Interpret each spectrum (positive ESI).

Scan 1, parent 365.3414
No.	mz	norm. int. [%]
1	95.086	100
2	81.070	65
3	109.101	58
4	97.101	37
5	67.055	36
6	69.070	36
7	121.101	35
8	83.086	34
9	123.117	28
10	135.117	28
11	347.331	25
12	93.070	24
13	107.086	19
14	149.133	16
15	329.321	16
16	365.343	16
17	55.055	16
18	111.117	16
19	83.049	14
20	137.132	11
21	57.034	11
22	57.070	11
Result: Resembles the [M+H]+ spectrum of FA 22:1 (m/z 339.3258); the precursor differs by +C2H2. Likely C24H44O2, observed as [M+H]+. Most simply C2H2 more (two carbons and a double bond), position undetermined. The formula is firmer than the structure. It comes off at 6.4 min.
Peak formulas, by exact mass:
- 55.055 C4H7+
- 57.034 C3H5O+
- 57.070 C4H9+
- 67.055 C5H7+
- 69.070 C5H9+
- 81.070 C6H9+
- 83.049 C5H7O+
- 83.086 C6H11+
- 93.070 C7H9+
- 95.086 C7H11+
- 97.101 C7H13+
- 107.086 C8H11+
- 109.101 C8H13+
- 111.117 C8H15+
- 123.117 C9H15+
- 137.132 C10H17+
- 149.133 C11H17+
- 329.321 C24H41+
- 347.331 C24H43O+
- 365.343 C24H45O2+ (precursor)

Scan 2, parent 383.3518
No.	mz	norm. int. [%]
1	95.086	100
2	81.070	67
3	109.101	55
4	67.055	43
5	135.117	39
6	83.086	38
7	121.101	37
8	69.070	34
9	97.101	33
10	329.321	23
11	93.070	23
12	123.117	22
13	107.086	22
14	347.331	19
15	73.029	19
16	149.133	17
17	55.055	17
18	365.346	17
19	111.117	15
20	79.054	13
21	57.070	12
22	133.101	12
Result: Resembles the [M+H]+ spectrum of FA 22:1 (m/z 339.3258); the precursor differs by +C2H4O. So [M+H]+ of C24H46O3. Treat the relationship as a lead only. It comes off at 6.4 min.
Peak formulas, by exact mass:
- 55.055 C4H7+
- 57.070 C4H9+
- 67.055 C5H7+
- 69.070 C5H9+
- 79.054 C6H7+
- 81.070 C6H9+
- 83.086 C6H11+
- 93.070 C7H9+
- 95.086 C7H11+
- 97.101 C7H13+
- 107.086 C8H11+
- 109.101 C8H13+
- 111.117 C8H15+
- 123.117 C9H15+
- 149.133 C11H17+
- 347.331 C24H43O+

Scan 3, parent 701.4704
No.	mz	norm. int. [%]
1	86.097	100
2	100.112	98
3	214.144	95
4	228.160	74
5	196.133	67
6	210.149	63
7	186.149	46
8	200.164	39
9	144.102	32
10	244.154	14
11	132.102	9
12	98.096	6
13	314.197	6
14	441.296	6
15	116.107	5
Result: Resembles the [M+NH4]+ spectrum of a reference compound (CCC(C)C1C(=O)OC(C(C)C)C(=O)N(C)C(C(C)C)C(=O)OC(C(C)C)C(=O)N(C)C(C(C)C)C(=O)OC(CC(C)C)C(=O)N1C, m/z 685.4746); the precursor differs by +O. Likely C35H61N3O10, observed as [M+NH4]+. Likely change: an extra oxygen (hydroxylated or oxidized form). The formula is firmer than the structure. It comes off at 6.5 min.
Peak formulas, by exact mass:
- 86.097 C5H12N+
- 98.096 C6H12N+
- 100.112 C6H14N+
- 116.107 C6H14NO+
- 186.149 C10H20NO2+
- 196.133 C11H18NO2+
- 200.164 C11H22NO2+
- 210.149 C12H20NO2+
- 214.144 C11H20NO3+
- 228.160 C12H22NO3+
- 244.154 C12H22NO4+
- 441.296 C23H41N2O6+

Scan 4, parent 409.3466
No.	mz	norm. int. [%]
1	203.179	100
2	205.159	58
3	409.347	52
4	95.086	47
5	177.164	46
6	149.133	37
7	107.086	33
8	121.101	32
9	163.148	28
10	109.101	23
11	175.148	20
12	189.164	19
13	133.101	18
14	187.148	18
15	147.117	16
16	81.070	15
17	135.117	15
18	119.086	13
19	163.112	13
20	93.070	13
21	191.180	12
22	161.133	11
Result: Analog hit: Ursolic acid | CC1CCC2(C(=O)O)CCC3(C)C(=CCC4C5(C)CCC(O)C(C)(C)C5CCC43C)C2C1C | [M+H-H2O]+ | delta -30.0106 | -CH2O. Ion formula C29H45O+. The scaffold is a hypothesis. It comes off at 6.5 min.
Peak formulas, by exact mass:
- 81.070 C6H9+
- 93.070 C7H9+
- 95.086 C7H11+
- 107.086 C8H11+
- 109.101 C8H13+
- 119.086 C9H11+
- 147.117 C11H15+
- 149.133 C11H17+
- 161.133 C12H17+
- 163.148 C12H19+
- 175.148 C13H19+
- 177.164 C13H21+
- 187.148 C14H19+
- 189.164 C14H21+
- 191.180 C14H23+
- 203.179 C15H23+
- 205.159 C14H21O+
- 409.347 C29H45O+ (precursor)

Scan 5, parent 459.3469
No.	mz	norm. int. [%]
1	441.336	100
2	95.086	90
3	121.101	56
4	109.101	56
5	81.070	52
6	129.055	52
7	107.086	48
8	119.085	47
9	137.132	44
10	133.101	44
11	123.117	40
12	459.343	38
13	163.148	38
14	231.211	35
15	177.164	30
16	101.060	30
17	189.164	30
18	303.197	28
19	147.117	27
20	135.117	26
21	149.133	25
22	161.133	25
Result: Level 3: related to the [M+H]+ ion of Alpha-Boswellic acid, CC1(C)CCC2(C)CCC3(C)C(=CCC4C5(C)CCC(O)C(C)(C(=O)O)C5CCC43C)C2C1, with +O -CH2 (+1.9793 Da). So [M+H]+ of C29H46O4. Treat the relationship as a lead only. It comes off at 6.6 min.
Peak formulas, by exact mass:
- 81.070 C6H9+
- 95.086 C7H11+
- 107.086 C8H11+
- 109.101 C8H13+
- 119.085 C9H11+
- 123.117 C9H15+
- 137.132 C10H17+
- 147.117 C11H15+
- 149.133 C11H17+
- 161.133 C12H17+
- 163.148 C12H19+
- 177.164 C13H21+
- 189.164 C14H21+
- 231.211 C17H27+
- 441.336 C29H45O3+
- 459.343 C29H47O4+ (precursor)

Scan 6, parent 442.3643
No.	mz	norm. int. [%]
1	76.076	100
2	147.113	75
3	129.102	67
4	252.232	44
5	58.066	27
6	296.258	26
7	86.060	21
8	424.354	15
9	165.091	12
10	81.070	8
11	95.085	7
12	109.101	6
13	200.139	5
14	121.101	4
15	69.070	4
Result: Likely formula C24H47N3O4 ([M+H]+, ion C24H48N3O4+). Likely class: Carboxylic acids and derivatives. Estimated probability 0.83. It comes off at 6.7 min.
Peak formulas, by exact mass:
- 58.066 C3H8N+
- 69.070 C5H9+
- 76.076 C3H10NO+
- 81.070 C6H9+
- 86.060 C4H8NO+
- 95.085 C7H11+
- 109.101 C8H13+
- 129.102 C6H13N2O+
- 147.113 C6H15N2O2+
- 165.091 C10H13O2+
- 200.139 C9H18N3O2+
- 252.232 C16H30NO+
- 296.258 C18H34NO2+
- 424.354 C24H46N3O3+

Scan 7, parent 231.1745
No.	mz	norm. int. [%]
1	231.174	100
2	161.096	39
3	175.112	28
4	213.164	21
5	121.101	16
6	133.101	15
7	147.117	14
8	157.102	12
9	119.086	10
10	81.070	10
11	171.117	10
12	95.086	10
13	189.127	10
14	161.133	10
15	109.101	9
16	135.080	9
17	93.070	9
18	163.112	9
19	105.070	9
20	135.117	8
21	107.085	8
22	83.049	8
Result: Level 3: related to the [M+H]+ ion of Nootkatone, C=C(C)C1CCC2=CC(=O)CC(C)C2(C)C1, with +C (+12.0000 Da). That gives C16H22O ([M+H]+). The link is tentative. It comes off at 6.8 min.
Peak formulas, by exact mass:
- 81.070 C6H9+
- 83.049 C5H7O+
- 93.070 C7H9+
- 95.086 C7H11+
- 105.070 C8H9+
- 107.085 C8H11+
- 109.101 C8H13+
- 119.086 C9H11+
- 135.080 C9H11O+
- 147.117 C11H15+
- 157.102 C12H13+
- 161.096 C11H13O+
- 161.133 C12H17+
- 163.112 C11H15O+
- 171.117 C13H15+
- 175.112 C12H15O+
- 189.127 C13H17O+
- 213.164 C16H21+
- 231.174 C16H23O+ (precursor)

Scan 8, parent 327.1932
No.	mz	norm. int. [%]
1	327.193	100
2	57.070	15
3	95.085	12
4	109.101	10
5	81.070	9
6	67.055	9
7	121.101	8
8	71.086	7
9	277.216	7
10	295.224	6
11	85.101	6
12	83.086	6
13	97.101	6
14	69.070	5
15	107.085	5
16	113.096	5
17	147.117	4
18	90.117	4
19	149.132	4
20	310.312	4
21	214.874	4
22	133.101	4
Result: Ion formula C19H28NaO3+; adduct and structure open. This ion alone may not settle the call. Estimated probability 0.94. It comes off at 7.0 min.
Peak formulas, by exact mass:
- 57.070 C4H9+
- 67.055 C5H7+
- 69.070 C5H9+
- 71.086 C5H11+
- 81.070 C6H9+
- 83.086 C6H11+
- 85.101 C6H13+
- 95.085 C7H11+
- 97.101 C7H13+
- 107.085 C8H11+
- 109.101 C8H13+
- 113.096 C7H13O+
- 147.117 C11H15+
- 149.132 C11H17+
- 327.193 C19H28NaO3+ (precursor)

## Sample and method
Source given for the study: environmental samples
MS platform: Q Exactive
Method: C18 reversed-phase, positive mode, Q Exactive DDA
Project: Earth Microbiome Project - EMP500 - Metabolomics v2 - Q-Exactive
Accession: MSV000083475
